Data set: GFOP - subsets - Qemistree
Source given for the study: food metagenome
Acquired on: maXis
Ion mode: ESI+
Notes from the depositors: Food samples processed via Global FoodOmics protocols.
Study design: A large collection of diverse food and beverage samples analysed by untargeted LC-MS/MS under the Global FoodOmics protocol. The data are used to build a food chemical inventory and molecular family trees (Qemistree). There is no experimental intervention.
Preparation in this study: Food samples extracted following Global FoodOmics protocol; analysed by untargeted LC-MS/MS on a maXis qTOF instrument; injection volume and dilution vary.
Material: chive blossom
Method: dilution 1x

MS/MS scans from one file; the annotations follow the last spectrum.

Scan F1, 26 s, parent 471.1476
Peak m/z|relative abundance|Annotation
471.1451|100.0|C19H28NaO12+ precursor
309.0952|11.0|C13H18NaO7+
107.0488|9.4|C7H7O+
145.0332|6.5|
Scan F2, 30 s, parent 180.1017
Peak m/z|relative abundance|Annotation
134.0963|100.0|C9H12N+ (loss of CH2O2)
180.1022|67.9|C10H14NO2+ precursor
151.0625|52.0|C8H9NO2+•
135.1034|47.2|C9H13N+•
148.0757|12.8|C9H10NO+ (loss of CH4O)
165.0782|10.0|C9H11NO2+•
107.0733|9.3|
152.0677|4.0|
136.1077|3.4|
106.0657|3.2|
139.0626|2.4|
Scan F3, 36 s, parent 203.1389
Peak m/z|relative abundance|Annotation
84.0453|100.0|C4H6NO+
130.0501|50.4|C5H8NO3+ (loss of C4H11N)
186.1128|43.1|C9H16NO3+ (loss of NH3)
157.1345|8.7|C8H17N2O+ (loss of CH2O2)
85.0297|6.3|
85.0490|4.0|

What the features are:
F1 (471.1476): Composition C19H28NaO12+; not identified further.
Chance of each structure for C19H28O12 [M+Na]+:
COC(=O)C1=COC(OC2OC(CO)C(O)C(O)C2O)C2C1CCC2(O)COC(C)=O 0.22
OCc1ccccc1OC1OC(CO)C(O)C(O)C1OC1OC(CO)C(O)C(O)C1O 0.06
none of these 0.72
F2 (180.1017): Ion C10H14NO2+, likely [M+H]+ of C10H13NO2; structure open.
F3 (203.1389): Ion C9H19N2O3+, likely [M+H]+ of C9H18N2O3; structure open. Class: Carboxylic acids and derivatives.
